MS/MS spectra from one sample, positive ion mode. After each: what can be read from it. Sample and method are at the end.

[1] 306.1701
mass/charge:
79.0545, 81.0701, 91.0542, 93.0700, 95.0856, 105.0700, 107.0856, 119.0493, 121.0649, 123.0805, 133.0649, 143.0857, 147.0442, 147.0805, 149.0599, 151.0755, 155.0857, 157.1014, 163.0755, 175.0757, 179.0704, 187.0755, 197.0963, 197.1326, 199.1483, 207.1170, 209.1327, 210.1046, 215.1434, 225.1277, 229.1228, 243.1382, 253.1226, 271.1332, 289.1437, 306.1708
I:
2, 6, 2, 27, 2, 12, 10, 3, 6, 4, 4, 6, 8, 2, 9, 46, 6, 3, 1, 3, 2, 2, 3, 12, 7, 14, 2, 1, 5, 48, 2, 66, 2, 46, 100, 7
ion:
-, C6H9+, -, C7H9+, -, C8H9+, C8H11+, -, C8H9O+, C8H11O+, -, C11H11+, C9H7O2+, -, C9H9O2+, C9H11O2+, C12H11+, -, -, -, -, -, -, C15H17+, C15H19+, C16H15+ loss of CH9NO4, -, -, C15H19O+ loss of C2H5NO3, C16H17O+ loss of CH7NO3, -, C16H19O2+ loss of CH5NO2, -, C17H19O3+ loss of H2O + NH3, C17H21O4+ loss of NH3, precursor
Call: Likely formula C17H20O4 ([M+NH4]+, ion C17H24NO4+). It comes off at 8.0 min.

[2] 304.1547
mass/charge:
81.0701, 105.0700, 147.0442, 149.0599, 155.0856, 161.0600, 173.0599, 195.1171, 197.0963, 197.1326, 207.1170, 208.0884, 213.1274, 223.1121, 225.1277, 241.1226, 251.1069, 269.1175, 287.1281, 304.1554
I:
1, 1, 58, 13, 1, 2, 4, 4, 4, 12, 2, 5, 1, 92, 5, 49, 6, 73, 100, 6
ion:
-, -, C9H7O2+, C9H9O2+, -, -, C11H9O2+, -, C14H13O+, C15H17+, -, -, -, C16H15O+ loss of CH7NO3, C16H17O+ loss of CH5NO3, C16H17O2+ loss of CH5NO2, C17H15O2+ loss of 2 H2O + NH3, C17H17O3+ loss of H2O + NH3, C17H19O4+ loss of NH3, precursor
Call: Likely formula C17H18O4 ([M+NH4]+, ion C17H22NO4+). It comes off at 7.8 min.

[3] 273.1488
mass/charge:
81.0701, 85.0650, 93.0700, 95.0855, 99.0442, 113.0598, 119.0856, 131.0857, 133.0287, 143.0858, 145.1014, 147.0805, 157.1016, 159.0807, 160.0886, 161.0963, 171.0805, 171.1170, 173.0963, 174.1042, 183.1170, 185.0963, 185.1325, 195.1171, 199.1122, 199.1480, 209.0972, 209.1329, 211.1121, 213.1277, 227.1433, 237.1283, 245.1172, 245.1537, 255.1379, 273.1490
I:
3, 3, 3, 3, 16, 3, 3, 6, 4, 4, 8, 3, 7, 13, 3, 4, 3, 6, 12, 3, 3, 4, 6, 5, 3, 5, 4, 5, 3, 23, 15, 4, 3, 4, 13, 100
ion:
C6H9+, C5H9O+, C7H9+, C7H11+, C5H7O2+, C6H9O2+, C9H11+, C10H11+, C8H5O2+, C11H11+, C11H13+, C10H11O+, C12H13+, C11H11O+, C11H12O+•, C11H13O+, C12H11O+, C13H15+, C12H13O+, C12H14O+•, C14H15+ loss of C3H6O3, C13H13O+ loss of C4H8O2, C14H17+ loss of C3H4O3, C15H15+ loss of C2H6O3, C14H15O+ loss of C3H6O2, C15H19+ loss of C2H2O3, C15H13O+ loss of C2H8O2, C16H17+ loss of CH2O2 + H2O, C15H15O+ loss of C2H6O2, C15H17O+ loss of C2H4O2, C16H19O+ loss of CH2O2, C17H17O+ loss of 2 H2O, C15H17O3+ loss of C2H4, C16H21O2+ loss of CO, C17H19O2+ loss of H2O, precursor
Call: Composition C17H21O3+; not identified further. It comes off at 7.8 min.

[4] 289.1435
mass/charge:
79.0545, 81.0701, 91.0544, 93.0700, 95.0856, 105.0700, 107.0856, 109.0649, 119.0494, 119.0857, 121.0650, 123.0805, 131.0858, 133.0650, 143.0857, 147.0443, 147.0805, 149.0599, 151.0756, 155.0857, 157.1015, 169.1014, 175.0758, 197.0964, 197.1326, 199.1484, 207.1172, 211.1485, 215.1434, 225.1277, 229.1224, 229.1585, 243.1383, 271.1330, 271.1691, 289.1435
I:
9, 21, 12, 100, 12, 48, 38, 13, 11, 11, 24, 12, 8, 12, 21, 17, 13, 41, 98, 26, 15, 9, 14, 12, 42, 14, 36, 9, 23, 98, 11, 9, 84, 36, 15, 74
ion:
C6H7+, C6H9+, C7H7+, C7H9+, C7H11+, C8H9+, C8H11+, C7H9O+, C8H7O+, C9H11+, C8H9O+, C8H11O+, C10H11+, C9H9O+, C11H11+, C9H7O2+, C10H11O+, C9H9O2+, C9H11O2+, C12H11+, C12H13+, C13H13+, C11H11O2+, C14H13O+ loss of C3H8O3, C15H17+ loss of C2H4O4, C15H19+ loss of C2H2O4, C16H15+ loss of CH6O4, C16H19+ loss of CH2O4, C15H19O+ loss of C2H2O3, C16H17O+ loss of CH2O2 + H2O, C15H17O2+ loss of C2H4O2, -, C16H19O2+ loss of CH2O2, C17H19O3+ loss of H2O, -, precursor
Call: Composition C17H21O4+; not identified further. It comes off at 8.0 min.

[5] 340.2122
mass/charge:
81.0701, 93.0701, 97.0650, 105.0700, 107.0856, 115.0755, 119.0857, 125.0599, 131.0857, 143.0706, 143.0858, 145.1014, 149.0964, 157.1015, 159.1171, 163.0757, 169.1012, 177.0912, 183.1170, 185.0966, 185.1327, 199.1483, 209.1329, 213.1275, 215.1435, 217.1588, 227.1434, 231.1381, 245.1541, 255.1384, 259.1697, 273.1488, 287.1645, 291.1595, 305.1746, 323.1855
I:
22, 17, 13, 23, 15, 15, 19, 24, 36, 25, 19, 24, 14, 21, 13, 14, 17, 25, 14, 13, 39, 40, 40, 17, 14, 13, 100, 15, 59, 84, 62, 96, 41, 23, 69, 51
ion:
C6H9+, C7H9+, C6H9O+, C8H9+, C8H11+, C6H11O2+, C9H11+, C7H9O2+, C10H11+, C7H11O3+, C11H11+, C11H13+, C10H13O+, C12H13+, C12H15+, C10H11O2+, C13H13+, C11H13O2+, C14H15+, C13H13O+, C14H17+, C15H19+, C16H17+, C15H17O+, C15H19O+, C15H21O+, C16H19O+, C15H19O2+, C16H21O2+ loss of C2H9NO3, C17H19O2+ loss of CH11NO3, C17H23O2+ loss of CH7NO3, C17H21O3+ loss of CH9NO2, C18H23O3+ loss of 2 H2O + NH3, C17H23O4+ loss of CH7NO, C18H25O4+ loss of H2O + NH3, C18H27O5+ loss of NH3
Call: Likely formula C18H26O5 ([M+NH4]+, ion C18H30NO5+). It comes off at 7.9 min.

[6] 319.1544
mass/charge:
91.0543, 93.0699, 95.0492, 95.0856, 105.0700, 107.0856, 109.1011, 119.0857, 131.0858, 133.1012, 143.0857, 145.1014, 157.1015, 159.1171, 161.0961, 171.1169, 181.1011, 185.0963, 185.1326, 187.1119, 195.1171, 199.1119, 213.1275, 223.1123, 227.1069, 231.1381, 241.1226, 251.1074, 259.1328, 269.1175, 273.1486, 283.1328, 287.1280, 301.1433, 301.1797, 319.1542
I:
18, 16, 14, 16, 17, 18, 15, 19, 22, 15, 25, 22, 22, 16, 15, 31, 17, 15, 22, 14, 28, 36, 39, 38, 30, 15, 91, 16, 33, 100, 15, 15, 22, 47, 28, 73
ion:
C7H7+, C7H9+, C6H7O+, C7H11+, C8H9+, C8H11+, C8H13+, C9H11+, C10H11+, C10H13+, C11H11+, C11H13+, C12H13+, C12H15+, C11H13O+, C13H15+, C14H13+, C13H13O+, C14H17+, C13H15O+, C15H15+, C14H15O+, C15H17O+, C16H15O+ loss of C2H8O4, C15H15O2+ loss of C3H8O3, C15H19O2+ loss of C3H4O3, C16H17O2+ loss of C2H6O3, C17H15O2+ loss of CH8O3, C16H19O3+ loss of C2H4O2, C17H17O3+ loss of CH6O2, C17H21O3+ loss of CH2O2, C18H19O3+ loss of 2 H2O, C17H19O4+ loss of CH4O, C18H21O4+ loss of H2O, -, precursor
Call: Composition C18H23O5+; not identified further. It comes off at 7.8 min.

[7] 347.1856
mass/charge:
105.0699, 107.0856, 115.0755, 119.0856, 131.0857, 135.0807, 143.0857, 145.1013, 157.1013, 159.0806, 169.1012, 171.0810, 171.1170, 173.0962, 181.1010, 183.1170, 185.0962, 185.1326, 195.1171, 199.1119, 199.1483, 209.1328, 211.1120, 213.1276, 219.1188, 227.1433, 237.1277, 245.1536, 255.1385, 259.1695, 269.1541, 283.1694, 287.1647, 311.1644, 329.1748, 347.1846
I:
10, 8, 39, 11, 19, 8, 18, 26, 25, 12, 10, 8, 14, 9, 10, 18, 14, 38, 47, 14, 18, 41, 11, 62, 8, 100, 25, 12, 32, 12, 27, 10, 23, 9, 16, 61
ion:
C8H9+, C8H11+, C6H11O2+, C9H11+, C10H11+, C9H11O+, C11H11+, C11H13+, C12H13+, C11H11O+, C13H13+, C12H11O+, C13H15+, C12H13O+, C14H13+, C14H15+, C13H13O+, C14H17+, C15H15+, C14H15O+, C15H19+, C16H17+, C15H15O+, C15H17O+, -, C16H19O+, C17H17O+, C16H21O2+, C17H19O2+ loss of C3H8O3, C17H23O2+ loss of C3H4O3, C18H21O2+ loss of C2H6O3, C19H23O2+ loss of CH2O2 + H2O, C18H23O3+ loss of C2H4O2, C20H23O3+ loss of 2 H2O, C20H25O4+ loss of H2O, precursor
Call: Composition C20H27O5+; not identified further. It comes off at 8.0 min.

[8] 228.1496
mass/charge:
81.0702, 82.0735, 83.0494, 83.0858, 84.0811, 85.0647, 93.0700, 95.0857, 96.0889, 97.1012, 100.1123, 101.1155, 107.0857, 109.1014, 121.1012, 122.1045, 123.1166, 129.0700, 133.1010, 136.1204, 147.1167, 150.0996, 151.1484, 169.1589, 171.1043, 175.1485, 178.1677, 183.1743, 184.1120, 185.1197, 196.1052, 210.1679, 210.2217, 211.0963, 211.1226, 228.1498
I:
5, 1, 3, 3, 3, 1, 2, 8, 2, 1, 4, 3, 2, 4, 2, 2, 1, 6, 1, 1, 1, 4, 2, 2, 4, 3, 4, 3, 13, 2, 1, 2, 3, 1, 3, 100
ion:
C6H9+, -, -, C6H11+, C5H10N+, -, C7H9+, C7H11+, -, C7H13+, C6H14N+, -, C8H11+, C8H13+, C9H13+, -, C9H15+, C10H9+ loss of C4H9N3, C10H13+ loss of C4H5N3, -, C11H15+ loss of C3H3N3, -, -, -, C12H13N+•, -, -, -, C13H14N+ loss of CH4N2, C13H15N+•, -, -, -, -, C14H15N2+ loss of NH3, precursor
Call: Ion formula probably C14H18N3+. It comes off at 8.0 min.

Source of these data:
Source given for the study: environmental samples
Acquired on: Q Exactive
Preparation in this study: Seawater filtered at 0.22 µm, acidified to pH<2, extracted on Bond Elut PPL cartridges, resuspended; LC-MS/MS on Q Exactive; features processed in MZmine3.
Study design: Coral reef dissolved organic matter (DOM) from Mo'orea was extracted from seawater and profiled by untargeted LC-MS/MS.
Method: Q Exactive LC-MS/MS, PPL extract
Setting: coral reef, Mo'orea
Material: seawater DOM (PPL extract)
Dataset: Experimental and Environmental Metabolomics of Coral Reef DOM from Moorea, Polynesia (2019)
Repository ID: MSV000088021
